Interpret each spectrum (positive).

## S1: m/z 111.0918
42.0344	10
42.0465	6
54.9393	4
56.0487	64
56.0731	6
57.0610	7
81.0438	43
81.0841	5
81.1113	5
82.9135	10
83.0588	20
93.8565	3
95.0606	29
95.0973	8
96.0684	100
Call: The ion is C6H11N2+. Likely class: Azoles. Confidence 1.00. It comes off at 355 s.
Assigned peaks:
95.0606 C5H7N2+ (loss of CH4)
81.0438 C4H5N2+ (loss of C2H6)
56.0487 C3H6N+ (loss of C3H5N)
42.0344 C2H4N+ (loss of C4H7N)

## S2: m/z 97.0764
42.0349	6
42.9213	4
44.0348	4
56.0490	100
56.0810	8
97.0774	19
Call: The ion is C5H9N2+. Confidence 0.99. It comes off at 369 s.
Assigned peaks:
56.0490 C3H6N+ (loss of C2H3N)

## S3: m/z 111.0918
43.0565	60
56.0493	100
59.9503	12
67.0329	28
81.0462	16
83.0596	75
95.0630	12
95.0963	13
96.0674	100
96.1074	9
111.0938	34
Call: The ion is C6H11N2+. Likely class: Azoles. Confidence 1.00. It comes off at 375 s.
Assigned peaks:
83.0596 C4H7N2+ (loss of C2H4)
56.0493 C3H6N+ (loss of C3H5N)

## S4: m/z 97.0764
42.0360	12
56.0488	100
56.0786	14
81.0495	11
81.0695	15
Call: The ion is C5H9N2+. Confidence 0.93. It comes off at 378 s.
Assigned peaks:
56.0488 C3H6N+ (loss of C2H3N)

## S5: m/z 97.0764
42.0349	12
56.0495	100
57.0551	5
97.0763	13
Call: The ion is C5H9N2+. Confidence 0.98. It comes off at 385 s.
Assigned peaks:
97.0763 precursor
56.0495 C3H6N+ (loss of C2H3N)

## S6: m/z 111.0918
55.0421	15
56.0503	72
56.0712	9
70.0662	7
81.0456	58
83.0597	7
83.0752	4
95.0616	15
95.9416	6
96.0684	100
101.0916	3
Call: The ion is C6H11N2+. Likely class: Azoles. Confidence 1.00. It comes off at 392 s.
Assigned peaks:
83.0597 C4H7N2+ (loss of C2H4)
81.0456 C4H5N2+ (loss of C2H6)
56.0503 C3H6N+ (loss of C3H5N)

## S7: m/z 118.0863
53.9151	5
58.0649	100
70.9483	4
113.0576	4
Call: The ion is C5H12NO2+. Confidence 0.99. It comes off at 398 s.
Assigned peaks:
58.0649 C3H8N+ (loss of C2H4O2)

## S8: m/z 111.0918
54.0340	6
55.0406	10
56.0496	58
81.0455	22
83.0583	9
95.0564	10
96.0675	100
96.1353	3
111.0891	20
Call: The ion is C6H11N2+. Likely class: Azoles. Confidence 1.00. It comes off at 399 s.
Assigned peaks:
81.0455 C4H5N2+ (loss of C2H6)
56.0496 C3H6N+ (loss of C3H5N)
54.0340 C3H4N+ (loss of C3H7N)

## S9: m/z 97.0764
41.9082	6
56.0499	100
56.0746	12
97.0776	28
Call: The ion is C5H9N2+. Confidence 0.97. It comes off at 403 s.
Assigned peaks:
56.0499 C3H6N+ (loss of C2H3N)

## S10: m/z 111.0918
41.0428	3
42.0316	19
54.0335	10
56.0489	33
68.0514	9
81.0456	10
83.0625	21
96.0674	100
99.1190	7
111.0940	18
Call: The ion is C6H11N2+. Likely class: Azoles. Confidence 1.00. It comes off at 407 s.
Assigned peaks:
56.0489 C3H6N+ (loss of C3H5N)
54.0335 C3H4N+ (loss of C3H7N)

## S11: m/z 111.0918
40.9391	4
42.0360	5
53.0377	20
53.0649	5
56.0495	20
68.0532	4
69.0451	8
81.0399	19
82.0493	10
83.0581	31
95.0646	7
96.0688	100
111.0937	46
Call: The ion is C6H11N2+. Likely class: Azoles. Confidence 1.00. It comes off at 423 s.
Assigned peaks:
69.0451 C3H5N2+ (loss of C3H6)
56.0495 C3H6N+ (loss of C3H5N)
53.0377 C4H5+ (loss of C2H6N2)

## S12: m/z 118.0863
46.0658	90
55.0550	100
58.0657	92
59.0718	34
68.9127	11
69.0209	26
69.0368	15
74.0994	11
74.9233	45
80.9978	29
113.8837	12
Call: The ion is C5H12NO2+. Likely class: Carboxylic acids and derivatives. Confidence 1.00. It comes off at 423 s.
Assigned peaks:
58.0657 C3H8N+ (loss of C2H4O2)
55.0550 C4H7+ (loss of CH5NO2)
46.0658 C2H8N+ (loss of C3H4O2)

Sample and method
Sample origin: Mus musculus
Sample: method: Q-TOF positive mode, MS/MS, CSH column
Project: Metabolomics Workbench ST000321 - GNPS - Effects of LGG on current drinkers gut metabolism
